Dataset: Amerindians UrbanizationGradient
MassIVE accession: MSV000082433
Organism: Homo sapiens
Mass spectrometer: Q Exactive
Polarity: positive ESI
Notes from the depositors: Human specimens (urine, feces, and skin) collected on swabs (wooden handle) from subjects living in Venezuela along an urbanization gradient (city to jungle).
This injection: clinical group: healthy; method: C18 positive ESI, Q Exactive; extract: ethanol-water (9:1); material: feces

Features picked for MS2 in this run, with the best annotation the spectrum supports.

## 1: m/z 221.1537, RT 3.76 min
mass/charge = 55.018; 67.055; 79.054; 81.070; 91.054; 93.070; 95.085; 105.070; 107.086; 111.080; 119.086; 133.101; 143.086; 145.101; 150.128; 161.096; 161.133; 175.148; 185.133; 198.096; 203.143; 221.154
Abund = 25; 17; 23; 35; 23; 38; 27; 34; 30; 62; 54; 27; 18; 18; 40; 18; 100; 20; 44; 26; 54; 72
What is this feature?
The ion is C14H21O2+.
Fragment ions: 55.018 = C3H3O+ | 67.055 = C5H7+ | 79.054 = C6H7+ | 81.070 = C6H9+ | 91.054 = C7H7+ | 93.070 = C7H9+ | 95.085 = C7H11+ | 105.070 = C8H9+ | 107.086 = C8H11+ | 111.080 = C7H11O+ | 119.086 = C9H11+ | 143.086 = C11H11+ (loss of C3H10O2) | 145.101 = C11H13+ (loss of C3H8O2) | 161.096 = C11H13O+ (loss of C3H8O) | 161.133 = C12H17+ (loss of C2H4O2) | 175.148 = C13H19+ (loss of CH2O2) | 185.133 = C14H17+ (loss of 2 H2O) | 203.143 = C14H19O+ (loss of H2O) | 221.154 = C14H21O2+ precursor

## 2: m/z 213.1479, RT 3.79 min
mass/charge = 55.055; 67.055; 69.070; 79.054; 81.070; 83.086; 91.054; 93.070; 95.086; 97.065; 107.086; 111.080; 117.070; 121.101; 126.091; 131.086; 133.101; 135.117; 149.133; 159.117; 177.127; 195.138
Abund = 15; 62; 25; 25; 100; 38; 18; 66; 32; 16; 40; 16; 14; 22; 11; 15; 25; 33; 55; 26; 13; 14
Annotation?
The ion is C12H21O3+.
Fragment ions: 55.055 = C4H7+ | 67.055 = C5H7+ | 69.070 = C5H9+ | 79.054 = C6H7+ | 81.070 = C6H9+ | 83.086 = C6H11+ | 91.054 = C7H7+ | 93.070 = C7H9+ | 95.086 = C7H11+ | 97.065 = C6H9O+ | 107.086 = C8H11+ | 111.080 = C7H11O+ | 117.070 = C9H9+ (loss of C3H12O3) | 131.086 = C10H11+ (loss of C2H10O3) | 135.117 = C10H15+ (loss of C2H6O3) | 149.133 = C11H17+ (loss of CH2O2 + H2O) | 159.117 = C12H15+ (loss of 3 H2O) | 177.127 = C12H17O+ (loss of 2 H2O) | 195.138 = C12H19O2+ (loss of H2O)

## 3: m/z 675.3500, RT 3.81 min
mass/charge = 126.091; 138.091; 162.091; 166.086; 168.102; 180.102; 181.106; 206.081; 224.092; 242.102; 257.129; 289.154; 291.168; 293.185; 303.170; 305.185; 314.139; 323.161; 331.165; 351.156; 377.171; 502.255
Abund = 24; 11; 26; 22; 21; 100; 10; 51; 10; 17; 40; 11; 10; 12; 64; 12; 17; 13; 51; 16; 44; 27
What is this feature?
Unknown.

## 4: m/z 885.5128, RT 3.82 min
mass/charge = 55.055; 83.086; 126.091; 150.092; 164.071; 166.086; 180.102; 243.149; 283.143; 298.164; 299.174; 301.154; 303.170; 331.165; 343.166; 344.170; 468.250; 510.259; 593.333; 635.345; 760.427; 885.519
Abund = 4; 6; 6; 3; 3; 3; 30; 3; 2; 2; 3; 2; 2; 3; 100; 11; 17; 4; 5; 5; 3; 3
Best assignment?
Not annotated.

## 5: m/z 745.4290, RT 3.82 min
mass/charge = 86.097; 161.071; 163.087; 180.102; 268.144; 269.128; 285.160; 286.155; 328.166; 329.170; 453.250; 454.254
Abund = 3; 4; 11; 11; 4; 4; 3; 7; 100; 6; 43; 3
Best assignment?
No annotation.

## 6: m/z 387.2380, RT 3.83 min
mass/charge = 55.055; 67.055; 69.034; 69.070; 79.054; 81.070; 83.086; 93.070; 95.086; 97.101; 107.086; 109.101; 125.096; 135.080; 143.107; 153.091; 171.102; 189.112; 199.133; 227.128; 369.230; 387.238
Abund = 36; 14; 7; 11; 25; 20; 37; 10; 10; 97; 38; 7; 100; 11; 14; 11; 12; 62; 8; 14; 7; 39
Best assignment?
The ion is C20H35O7+.
Fragment ions: 55.055 = C4H7+ | 67.055 = C5H7+ | 69.034 = C4H5O+ | 69.070 = C5H9+ | 79.054 = C6H7+ | 81.070 = C6H9+ | 83.086 = C6H11+ | 93.070 = C7H9+ | 95.086 = C7H11+ | 97.101 = C7H13+ | 107.086 = C8H11+ | 109.101 = C8H13+ | 125.096 = C8H13O+ | 135.080 = C9H11O+ | 143.107 = C8H15O2+ | 153.091 = C9H13O2+ | 171.102 = C9H15O3+ | 189.112 = C9H17O4+ | 199.133 = C11H19O3+ | 227.128 = C12H19O4+ | 387.238 = C20H35O7+ precursor

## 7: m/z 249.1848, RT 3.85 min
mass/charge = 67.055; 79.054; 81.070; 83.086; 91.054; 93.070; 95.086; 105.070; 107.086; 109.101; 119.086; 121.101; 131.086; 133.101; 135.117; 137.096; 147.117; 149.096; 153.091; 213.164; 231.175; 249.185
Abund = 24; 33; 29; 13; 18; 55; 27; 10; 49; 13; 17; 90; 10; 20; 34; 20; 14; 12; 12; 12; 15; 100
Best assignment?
The ion is C16H25O2+.
Fragment ions: 67.055 = C5H7+ | 79.054 = C6H7+ | 81.070 = C6H9+ | 83.086 = C6H11+ | 91.054 = C7H7+ | 93.070 = C7H9+ | 95.086 = C7H11+ | 105.070 = C8H9+ | 107.086 = C8H11+ | 109.101 = C8H13+ | 119.086 = C9H11+ | 131.086 = C10H11+ | 135.117 = C10H15+ | 137.096 = C9H13O+ | 147.117 = C11H15+ | 149.096 = C10H13O+ | 153.091 = C9H13O2+ (loss of C7H12) | 213.164 = C16H21+ (loss of 2 H2O) | 231.175 = C16H23O+ (loss of H2O) | 249.185 = C16H25O2+ precursor

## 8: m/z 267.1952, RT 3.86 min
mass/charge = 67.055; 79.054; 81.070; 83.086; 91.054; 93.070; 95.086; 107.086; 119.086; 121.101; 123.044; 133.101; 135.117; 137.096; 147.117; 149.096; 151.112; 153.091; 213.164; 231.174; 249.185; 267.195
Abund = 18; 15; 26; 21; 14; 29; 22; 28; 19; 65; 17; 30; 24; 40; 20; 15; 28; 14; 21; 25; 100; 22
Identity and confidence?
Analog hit: FA 18:2;O3 | [M+H-2H2O]+ | delta -26.0157 | -C2H2. (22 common, 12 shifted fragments) That gives C16H27O3+. The link is tentative.
Fragment ions: 67.055 = C5H7+ | 79.054 = C6H7+ | 81.070 = C6H9+ | 83.086 = C6H11+ | 91.054 = C7H7+ | 93.070 = C7H9+ | 95.086 = C7H11+ | 107.086 = C8H11+ | 119.086 = C9H11+ | 135.117 = C10H15+ | 137.096 = C9H13O+ | 147.117 = C11H15+ | 149.096 = C10H13O+ | 151.112 = C10H15O+ | 213.164 = C16H21+ (loss of 3 H2O) | 231.174 = C16H23O+ (loss of 2 H2O) | 249.185 = C16H25O2+ (loss of H2O) | 267.195 = C16H27O3+ precursor

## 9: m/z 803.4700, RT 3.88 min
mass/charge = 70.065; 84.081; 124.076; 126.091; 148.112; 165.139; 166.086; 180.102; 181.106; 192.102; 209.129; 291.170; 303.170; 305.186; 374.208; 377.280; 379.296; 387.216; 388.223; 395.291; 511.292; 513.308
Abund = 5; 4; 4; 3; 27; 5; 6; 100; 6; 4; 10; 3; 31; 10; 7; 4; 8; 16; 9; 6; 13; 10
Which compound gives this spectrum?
No confident match or formula.

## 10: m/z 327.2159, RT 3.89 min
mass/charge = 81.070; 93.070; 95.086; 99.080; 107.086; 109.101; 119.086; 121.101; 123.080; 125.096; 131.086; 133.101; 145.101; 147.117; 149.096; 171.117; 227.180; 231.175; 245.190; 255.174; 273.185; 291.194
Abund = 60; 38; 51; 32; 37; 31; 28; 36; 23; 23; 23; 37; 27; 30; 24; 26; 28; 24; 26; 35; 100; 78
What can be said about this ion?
The ion is C18H31O5+.
Fragment ions: 81.070 = C6H9+ | 93.070 = C7H9+ | 95.086 = C7H11+ | 99.080 = C6H11O+ | 107.086 = C8H11+ | 109.101 = C8H13+ | 119.086 = C9H11+ | 123.080 = C8H11O+ | 125.096 = C8H13O+ | 131.086 = C10H11+ | 145.101 = C11H13+ | 147.117 = C11H15+ | 149.096 = C10H13O+ | 171.117 = C13H15+ | 227.180 = C17H23+ | 231.175 = C16H23O+ (loss of C2H8O4) | 245.190 = C17H25O+ (loss of CH6O4) | 255.174 = C18H23O+ (loss of H8O4) | 273.185 = C18H25O2+ (loss of 3 H2O) | 291.194 = C18H27O3+ (loss of 2 H2O)

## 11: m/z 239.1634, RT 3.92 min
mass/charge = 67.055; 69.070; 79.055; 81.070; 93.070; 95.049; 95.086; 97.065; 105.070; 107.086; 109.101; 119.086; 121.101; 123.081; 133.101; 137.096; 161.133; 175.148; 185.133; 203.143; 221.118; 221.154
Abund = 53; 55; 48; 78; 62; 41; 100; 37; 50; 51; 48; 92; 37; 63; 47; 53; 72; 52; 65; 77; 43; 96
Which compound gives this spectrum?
The ion is C14H23O3+.
Fragment ions: 67.055 = C5H7+ | 69.070 = C5H9+ | 79.055 = C6H7+ | 81.070 = C6H9+ | 93.070 = C7H9+ | 95.049 = C6H7O+ | 95.086 = C7H11+ | 97.065 = C6H9O+ | 105.070 = C8H9+ | 107.086 = C8H11+ | 109.101 = C8H13+ | 119.086 = C9H11+ | 123.081 = C8H11O+ | 137.096 = C9H13O+ | 161.133 = C12H17+ (loss of C2H6O3) | 175.148 = C13H19+ (loss of CH2O2 + H2O) | 185.133 = C14H17+ (loss of 3 H2O) | 203.143 = C14H19O+ (loss of 2 H2O) | 221.154 = C14H21O2+ (loss of H2O)

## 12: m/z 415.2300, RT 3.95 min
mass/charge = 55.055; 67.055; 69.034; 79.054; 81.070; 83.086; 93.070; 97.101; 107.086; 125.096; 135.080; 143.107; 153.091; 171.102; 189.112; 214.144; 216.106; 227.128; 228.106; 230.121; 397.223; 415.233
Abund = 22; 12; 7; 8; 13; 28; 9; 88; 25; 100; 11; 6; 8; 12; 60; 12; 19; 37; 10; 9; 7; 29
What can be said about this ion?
The ion is C21H35O8+.
Fragment ions: 55.055 = C4H7+ | 67.055 = C5H7+ | 69.034 = C4H5O+ | 79.054 = C6H7+ | 81.070 = C6H9+ | 83.086 = C6H11+ | 93.070 = C7H9+ | 97.101 = C7H13+ | 107.086 = C8H11+ | 125.096 = C8H13O+ | 135.080 = C9H11O+ | 143.107 = C8H15O2+ | 153.091 = C9H13O2+ | 171.102 = C9H15O3+ | 189.112 = C9H17O4+ | 227.128 = C12H19O4+ | 397.223 = C21H33O7+ (loss of H2O) | 415.233 = C21H35O8+ precursor

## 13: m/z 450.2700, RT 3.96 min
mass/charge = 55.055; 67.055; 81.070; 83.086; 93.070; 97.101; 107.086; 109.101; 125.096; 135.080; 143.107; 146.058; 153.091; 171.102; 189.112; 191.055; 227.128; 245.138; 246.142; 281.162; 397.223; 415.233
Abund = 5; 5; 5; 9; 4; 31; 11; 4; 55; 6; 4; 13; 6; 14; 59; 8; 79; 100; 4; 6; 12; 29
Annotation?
Ion formula probably C21H40NO9+.
Fragment ions: 55.055 = C4H7+ | 67.055 = C5H7+ | 81.070 = C6H9+ | 83.086 = C6H11+ | 97.101 = C7H13+ | 107.086 = C8H11+ | 109.101 = C8H13+ | 125.096 = C8H13O+ | 135.080 = C9H11O+ | 143.107 = C8H15O2+ | 153.091 = C9H13O2+ | 171.102 = C9H15O3+ | 189.112 = C9H17O4+ | 191.055 = C7H11O6+ | 227.128 = C12H19O4+ | 245.138 = C12H21O5+ | 397.223 = C21H33O7+ (loss of 2 H2O + NH3) | 415.233 = C21H35O8+ (loss of H2O + NH3)

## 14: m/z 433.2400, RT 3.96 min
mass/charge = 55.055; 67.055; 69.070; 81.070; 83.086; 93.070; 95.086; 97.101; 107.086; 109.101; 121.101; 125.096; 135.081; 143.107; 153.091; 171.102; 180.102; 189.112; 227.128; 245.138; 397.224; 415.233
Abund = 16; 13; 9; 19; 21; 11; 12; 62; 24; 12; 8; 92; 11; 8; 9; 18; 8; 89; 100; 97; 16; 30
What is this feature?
Ion formula probably C21H37O9+.
Fragment ions: 55.055 = C4H7+ | 67.055 = C5H7+ | 69.070 = C5H9+ | 81.070 = C6H9+ | 83.086 = C6H11+ | 93.070 = C7H9+ | 95.086 = C7H11+ | 97.101 = C7H13+ | 107.086 = C8H11+ | 109.101 = C8H13+ | 125.096 = C8H13O+ | 135.081 = C9H11O+ | 143.107 = C8H15O2+ | 153.091 = C9H13O2+ | 171.102 = C9H15O3+ | 189.112 = C9H17O4+ | 227.128 = C12H19O4+ | 245.138 = C12H21O5+ | 397.224 = C21H33O7+ (loss of 2 H2O) | 415.233 = C21H35O8+ (loss of H2O)

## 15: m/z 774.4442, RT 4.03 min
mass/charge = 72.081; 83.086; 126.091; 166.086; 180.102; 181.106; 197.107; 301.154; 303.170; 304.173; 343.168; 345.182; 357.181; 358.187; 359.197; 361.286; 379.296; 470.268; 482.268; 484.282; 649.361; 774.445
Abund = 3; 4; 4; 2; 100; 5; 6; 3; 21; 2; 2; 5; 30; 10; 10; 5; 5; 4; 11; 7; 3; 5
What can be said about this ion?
No annotation.

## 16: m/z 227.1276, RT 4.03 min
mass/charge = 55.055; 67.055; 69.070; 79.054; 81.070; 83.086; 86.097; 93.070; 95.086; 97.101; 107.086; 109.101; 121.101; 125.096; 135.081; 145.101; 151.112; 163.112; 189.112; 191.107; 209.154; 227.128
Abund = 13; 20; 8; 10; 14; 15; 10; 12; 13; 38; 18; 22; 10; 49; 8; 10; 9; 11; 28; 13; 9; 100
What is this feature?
The ion is best explained as C12H19O4+.
Fragment ions: 55.055 = C4H7+ | 67.055 = C5H7+ | 69.070 = C5H9+ | 79.054 = C6H7+ | 81.070 = C6H9+ | 83.086 = C6H11+ | 93.070 = C7H9+ | 95.086 = C7H11+ | 97.101 = C7H13+ | 107.086 = C8H11+ | 109.101 = C8H13+ | 125.096 = C8H13O+ | 135.081 = C9H11O+ (loss of C3H8O3) | 145.101 = C11H13+ (loss of CH6O4) | 151.112 = C10H15O+ (loss of C2H4O3) | 163.112 = C11H15O+ (loss of CH2O2 + H2O) | 189.112 = C9H17O4+ (loss of C3H2) | 191.107 = C12H15O2+ (loss of 2 H2O) | 227.128 = C12H19O4+ precursor

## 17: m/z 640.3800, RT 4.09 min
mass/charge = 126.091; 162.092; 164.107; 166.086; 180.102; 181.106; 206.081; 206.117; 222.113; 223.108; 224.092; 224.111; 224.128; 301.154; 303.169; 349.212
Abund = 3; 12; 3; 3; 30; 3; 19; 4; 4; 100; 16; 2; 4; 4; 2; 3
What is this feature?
No confident match or formula.

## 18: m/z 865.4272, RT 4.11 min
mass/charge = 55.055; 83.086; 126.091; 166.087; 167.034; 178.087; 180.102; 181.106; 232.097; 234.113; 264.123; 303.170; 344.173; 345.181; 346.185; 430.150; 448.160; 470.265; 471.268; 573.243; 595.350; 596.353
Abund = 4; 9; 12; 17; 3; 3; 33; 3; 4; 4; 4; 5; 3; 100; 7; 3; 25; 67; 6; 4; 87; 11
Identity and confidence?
Not annotated.

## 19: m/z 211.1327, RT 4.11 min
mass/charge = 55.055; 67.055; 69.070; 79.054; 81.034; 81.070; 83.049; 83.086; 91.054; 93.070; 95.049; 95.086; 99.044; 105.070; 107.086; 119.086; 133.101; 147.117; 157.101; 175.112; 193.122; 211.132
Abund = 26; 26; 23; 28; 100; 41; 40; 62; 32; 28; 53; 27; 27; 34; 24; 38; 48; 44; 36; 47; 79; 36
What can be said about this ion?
The ion is C12H19O3+.
Fragment ions: 55.055 = C4H7+ | 67.055 = C5H7+ | 69.070 = C5H9+ | 79.054 = C6H7+ | 81.034 = C5H5O+ | 81.070 = C6H9+ | 83.049 = C5H7O+ | 83.086 = C6H11+ | 91.054 = C7H7+ | 93.070 = C7H9+ | 95.049 = C6H7O+ | 95.086 = C7H11+ | 99.044 = C5H7O2+ | 105.070 = C8H9+ | 107.086 = C8H11+ | 119.086 = C9H11+ (loss of C3H8O3) | 147.117 = C11H15+ (loss of CH2O2 + H2O) | 157.101 = C12H13+ (loss of 3 H2O) | 175.112 = C12H15O+ (loss of 2 H2O) | 193.122 = C12H17O2+ (loss of H2O) | 211.132 = C12H19O3+ precursor
Candidates for C12H18O3 [M+H]+, with the chance of each: 2-furan-octanoic acid, O=C(O)CCCCCCCc1ccco1: 47% | something else: 53%

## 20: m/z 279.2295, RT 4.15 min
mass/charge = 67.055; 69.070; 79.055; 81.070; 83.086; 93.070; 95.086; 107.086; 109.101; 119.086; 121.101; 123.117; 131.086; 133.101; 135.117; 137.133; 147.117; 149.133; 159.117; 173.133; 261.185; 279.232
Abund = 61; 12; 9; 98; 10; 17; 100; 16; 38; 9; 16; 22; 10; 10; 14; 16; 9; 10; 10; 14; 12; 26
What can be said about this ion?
The ion is C18H31O2+. Class: Fatty Acyls.
Fragment ions: 67.055 = C5H7+ | 69.070 = C5H9+ | 79.055 = C6H7+ | 81.070 = C6H9+ | 83.086 = C6H11+ | 93.070 = C7H9+ | 95.086 = C7H11+ | 107.086 = C8H11+ | 109.101 = C8H13+ | 119.086 = C9H11+ | 123.117 = C9H15+ | 131.086 = C10H11+ | 135.117 = C10H15+ | 137.133 = C10H17+ | 147.117 = C11H15+ | 149.133 = C11H17+ | 279.232 = C18H31O2+ precursor

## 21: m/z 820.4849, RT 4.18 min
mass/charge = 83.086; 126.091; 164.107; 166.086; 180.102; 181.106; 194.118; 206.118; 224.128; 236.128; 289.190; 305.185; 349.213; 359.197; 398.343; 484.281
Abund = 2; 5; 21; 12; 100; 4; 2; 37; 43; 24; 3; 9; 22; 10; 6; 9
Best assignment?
No confident match or formula.

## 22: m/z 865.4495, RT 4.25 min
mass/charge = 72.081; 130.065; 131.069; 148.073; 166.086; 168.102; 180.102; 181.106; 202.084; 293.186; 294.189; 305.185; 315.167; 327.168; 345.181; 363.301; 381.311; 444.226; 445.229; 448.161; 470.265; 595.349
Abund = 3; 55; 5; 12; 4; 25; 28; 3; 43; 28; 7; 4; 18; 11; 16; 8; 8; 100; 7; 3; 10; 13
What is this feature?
No confident match or formula.

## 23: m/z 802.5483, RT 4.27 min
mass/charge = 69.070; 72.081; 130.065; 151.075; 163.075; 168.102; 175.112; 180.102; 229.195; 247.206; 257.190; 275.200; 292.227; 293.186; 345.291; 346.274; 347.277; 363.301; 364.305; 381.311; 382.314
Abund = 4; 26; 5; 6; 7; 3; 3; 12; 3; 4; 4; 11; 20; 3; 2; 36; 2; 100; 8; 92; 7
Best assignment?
Unknown.

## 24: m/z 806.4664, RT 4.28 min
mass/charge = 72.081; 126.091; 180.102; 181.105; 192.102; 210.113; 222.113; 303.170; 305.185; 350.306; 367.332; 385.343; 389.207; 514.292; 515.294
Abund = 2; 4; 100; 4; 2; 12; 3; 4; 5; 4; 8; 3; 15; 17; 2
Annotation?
Not annotated.

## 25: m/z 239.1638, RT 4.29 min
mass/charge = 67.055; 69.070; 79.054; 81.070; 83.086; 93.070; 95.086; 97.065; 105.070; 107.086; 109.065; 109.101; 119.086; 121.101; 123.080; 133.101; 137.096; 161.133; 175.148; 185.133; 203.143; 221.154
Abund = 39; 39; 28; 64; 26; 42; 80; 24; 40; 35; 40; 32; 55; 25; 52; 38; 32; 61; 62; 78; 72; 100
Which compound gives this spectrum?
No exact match. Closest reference: FA 18:2;O3 ([M+H-2H2O]+ 293.2111), shifted by -54.0470 (-C4H6). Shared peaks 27, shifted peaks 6. Ion formula C14H23O3+. The link is tentative.
Fragment ions: 67.055 = C5H7+ | 69.070 = C5H9+ | 79.054 = C6H7+ | 81.070 = C6H9+ | 83.086 = C6H11+ | 93.070 = C7H9+ | 95.086 = C7H11+ | 97.065 = C6H9O+ | 105.070 = C8H9+ | 107.086 = C8H11+ | 109.065 = C7H9O+ | 109.101 = C8H13+ | 119.086 = C9H11+ | 123.080 = C8H11O+ | 137.096 = C9H13O+ | 161.133 = C12H17+ (loss of C2H6O3) | 175.148 = C13H19+ (loss of CH2O2 + H2O) | 185.133 = C14H17+ (loss of 3 H2O) | 203.143 = C14H19O+ (loss of 2 H2O) | 221.154 = C14H21O2+ (loss of H2O)
